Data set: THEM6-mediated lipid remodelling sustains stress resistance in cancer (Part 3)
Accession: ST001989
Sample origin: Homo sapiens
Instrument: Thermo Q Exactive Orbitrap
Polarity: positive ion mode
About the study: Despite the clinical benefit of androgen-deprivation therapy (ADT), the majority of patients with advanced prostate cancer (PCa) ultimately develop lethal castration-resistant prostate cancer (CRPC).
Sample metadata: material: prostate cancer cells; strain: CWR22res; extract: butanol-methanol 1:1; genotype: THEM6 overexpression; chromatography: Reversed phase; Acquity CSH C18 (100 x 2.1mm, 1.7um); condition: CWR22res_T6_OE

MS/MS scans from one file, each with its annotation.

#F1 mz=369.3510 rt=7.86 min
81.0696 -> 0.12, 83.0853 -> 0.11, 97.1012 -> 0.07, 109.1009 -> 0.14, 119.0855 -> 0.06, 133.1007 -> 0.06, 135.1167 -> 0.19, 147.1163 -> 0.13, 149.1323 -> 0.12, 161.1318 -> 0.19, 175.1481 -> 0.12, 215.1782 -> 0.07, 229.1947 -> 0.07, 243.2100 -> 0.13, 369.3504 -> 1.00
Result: Fragment formulas: 161.1318 C12H17+, 135.1167 C10H15+, 109.1009 C8H13+. The ion is C27H45+. Class: Steroids and steroid derivatives. May be an in-source fragment. Confidence 0.98.

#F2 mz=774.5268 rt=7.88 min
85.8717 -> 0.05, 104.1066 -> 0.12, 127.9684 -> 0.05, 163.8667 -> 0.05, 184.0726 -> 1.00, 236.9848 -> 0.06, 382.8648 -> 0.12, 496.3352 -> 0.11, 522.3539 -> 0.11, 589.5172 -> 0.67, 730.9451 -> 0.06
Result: Peaks explained: 589.5172 C38H69O4+, 522.3539 C26H53NO7P+. [M+H]+ of PS 35:2, C41H76NO10P (rule-based lipid annotation).

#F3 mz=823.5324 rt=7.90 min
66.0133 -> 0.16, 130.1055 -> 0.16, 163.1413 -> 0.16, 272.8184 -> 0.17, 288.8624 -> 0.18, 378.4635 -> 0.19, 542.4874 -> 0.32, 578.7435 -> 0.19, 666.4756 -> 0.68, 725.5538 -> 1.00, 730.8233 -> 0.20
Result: Unknown.

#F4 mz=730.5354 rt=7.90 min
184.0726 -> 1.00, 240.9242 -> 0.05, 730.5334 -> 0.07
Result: Level 3: PC 32:2 | C40H76NO8P | [M+H]+.

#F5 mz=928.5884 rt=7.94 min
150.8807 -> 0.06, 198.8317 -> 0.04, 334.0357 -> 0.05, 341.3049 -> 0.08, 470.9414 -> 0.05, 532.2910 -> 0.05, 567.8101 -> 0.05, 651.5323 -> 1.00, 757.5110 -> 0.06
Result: Main product ions: 532.2910 C29H42NO8+, 341.3049 C21H41O3+. Level 3: PI 40:6 | C49H83O13P | [M+NH4]+. Sum composition; the individual chains are not resolved.

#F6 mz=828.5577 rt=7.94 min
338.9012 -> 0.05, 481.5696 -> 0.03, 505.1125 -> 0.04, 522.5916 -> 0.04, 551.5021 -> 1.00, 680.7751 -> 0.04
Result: PI 32:0, C41H79O13P, [M+NH4]+; phosphatidylinositol by its class-specific fragments. Sum composition; the individual chains are not resolved.

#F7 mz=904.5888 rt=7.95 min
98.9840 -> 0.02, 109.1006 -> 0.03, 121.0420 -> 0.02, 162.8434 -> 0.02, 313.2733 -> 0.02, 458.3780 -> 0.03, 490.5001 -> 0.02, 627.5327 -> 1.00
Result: Level 3: PI 38:4 | C47H83O13P | [M+NH4]+. Only the total of carbons and double bonds is known.

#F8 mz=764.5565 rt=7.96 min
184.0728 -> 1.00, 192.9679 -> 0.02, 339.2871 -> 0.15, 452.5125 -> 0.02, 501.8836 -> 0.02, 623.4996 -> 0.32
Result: Fragments: 339.2871 C21H39O3+, 184.0728 C5H15NO4P+. ether phosphatidylcholine; PC O-36:6; C44H78NO7P; [M+H]+.

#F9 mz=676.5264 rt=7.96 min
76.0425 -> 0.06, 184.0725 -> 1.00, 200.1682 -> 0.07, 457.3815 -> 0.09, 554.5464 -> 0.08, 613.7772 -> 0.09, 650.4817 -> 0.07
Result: Level 3: PC O-29:1 | C37H74NO7P | [M+H]+.

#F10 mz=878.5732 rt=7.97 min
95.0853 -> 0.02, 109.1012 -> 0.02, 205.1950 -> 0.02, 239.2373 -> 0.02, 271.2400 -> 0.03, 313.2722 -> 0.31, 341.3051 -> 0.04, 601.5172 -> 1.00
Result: Main product ions: 601.5172 C39H69O4+, 313.2722 C19H37O3+. PI 36:3, C45H81O13P, [M+NH4]+; phosphatidylinositol by its class-specific fragments.

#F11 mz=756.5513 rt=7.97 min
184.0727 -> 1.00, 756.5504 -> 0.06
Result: phosphatidylcholine; PC 34:3; C42H78NO8P; [M+H]+. Sum composition; the individual chains are not resolved.

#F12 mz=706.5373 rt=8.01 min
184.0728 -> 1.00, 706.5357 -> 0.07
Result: Lipid PC 30:0 (C38H76NO8P, [M+H]+); chains and positions are not fixed. Confidence 0.90.

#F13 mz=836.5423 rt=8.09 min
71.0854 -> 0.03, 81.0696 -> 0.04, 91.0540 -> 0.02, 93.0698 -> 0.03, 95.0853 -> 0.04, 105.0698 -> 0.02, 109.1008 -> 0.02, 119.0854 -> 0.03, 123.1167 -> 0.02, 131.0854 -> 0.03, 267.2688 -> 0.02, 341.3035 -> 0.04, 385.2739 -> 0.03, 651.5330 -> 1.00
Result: Lipid: PS 40:6 (C46H78NO10P, [M+H]+).

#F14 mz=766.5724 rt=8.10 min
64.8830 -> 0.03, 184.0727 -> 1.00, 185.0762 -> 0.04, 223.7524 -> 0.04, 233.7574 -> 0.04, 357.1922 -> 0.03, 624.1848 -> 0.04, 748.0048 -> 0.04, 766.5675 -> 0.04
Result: ether phosphatidylcholine; PC O-36:5; C44H80NO7P; [M+H]+.

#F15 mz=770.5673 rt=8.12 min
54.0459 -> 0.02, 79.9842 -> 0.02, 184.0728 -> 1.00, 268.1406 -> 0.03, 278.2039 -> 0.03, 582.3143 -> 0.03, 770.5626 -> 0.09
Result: The ion is C43H81NO8P+. Class: Glycerophospholipids. Confidence 0.91.

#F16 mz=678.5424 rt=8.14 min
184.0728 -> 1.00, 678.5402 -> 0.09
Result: ether phosphatidylcholine; PC O-29:0; C37H76NO7P; [M+H]+. Only the total of carbons and double bonds is known.

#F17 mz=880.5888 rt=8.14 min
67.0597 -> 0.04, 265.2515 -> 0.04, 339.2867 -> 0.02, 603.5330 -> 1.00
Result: Fragments are those of a phosphatidylinositol. Mass fits PI 36:2, C45H83O13P, as [M+NH4]+.

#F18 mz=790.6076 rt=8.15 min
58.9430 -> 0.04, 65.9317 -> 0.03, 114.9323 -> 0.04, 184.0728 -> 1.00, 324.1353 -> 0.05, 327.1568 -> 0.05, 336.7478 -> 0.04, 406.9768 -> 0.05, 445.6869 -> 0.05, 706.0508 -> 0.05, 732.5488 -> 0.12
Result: Not annotated.

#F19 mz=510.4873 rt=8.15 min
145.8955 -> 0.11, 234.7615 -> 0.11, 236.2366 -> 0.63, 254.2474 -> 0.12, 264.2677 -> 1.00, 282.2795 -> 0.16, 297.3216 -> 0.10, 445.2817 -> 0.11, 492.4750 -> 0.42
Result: Assigned ions: 492.4750 C32H62NO2+, 264.2677 C18H34N+, 236.2366 C16H30N+. Cer 32:1;O2, C32H63NO3, [M+H]+; ceramide by its class-specific fragments. Only the total of carbons and double bonds is known.

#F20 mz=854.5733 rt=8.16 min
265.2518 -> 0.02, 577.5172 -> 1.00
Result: Lipid: PI 34:1 (C43H81O13P, [M+NH4]+).

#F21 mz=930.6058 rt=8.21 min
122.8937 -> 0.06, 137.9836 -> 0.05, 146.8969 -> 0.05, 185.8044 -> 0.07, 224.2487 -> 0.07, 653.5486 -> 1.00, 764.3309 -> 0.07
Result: Lipid: PI 40:5 (C49H85O13P, [M+NH4]+).

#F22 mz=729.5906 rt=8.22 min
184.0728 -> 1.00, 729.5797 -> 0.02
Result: Lipid: SM 36:2;O2 (C41H81N2O6P, [M+H]+).

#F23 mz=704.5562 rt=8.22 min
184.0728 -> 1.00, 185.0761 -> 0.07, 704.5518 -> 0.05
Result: ether phosphatidylcholine; PC O-31:1; C39H78NO7P; [M+H]+.

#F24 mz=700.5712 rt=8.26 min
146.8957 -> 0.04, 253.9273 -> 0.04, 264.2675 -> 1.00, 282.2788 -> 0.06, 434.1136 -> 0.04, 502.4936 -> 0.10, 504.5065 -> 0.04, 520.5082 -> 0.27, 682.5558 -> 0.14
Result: Fragment formulas: 520.5082 C34H66NO2+, 264.2675 C18H34N+. Level 3: HexCer 18:1;O2/16:0 | C40H77NO8 | [M+H]+.

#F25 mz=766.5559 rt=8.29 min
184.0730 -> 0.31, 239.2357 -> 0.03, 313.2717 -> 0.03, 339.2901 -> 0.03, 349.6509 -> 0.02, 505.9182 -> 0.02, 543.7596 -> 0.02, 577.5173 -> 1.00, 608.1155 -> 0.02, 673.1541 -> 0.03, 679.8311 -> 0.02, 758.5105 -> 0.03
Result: Peaks explained: 577.5173 C37H69O4+, 184.0730 C5H15NO4P+. The ion is C40H81NO10P+. Class: Glycerophospholipids. Confidence 0.94.
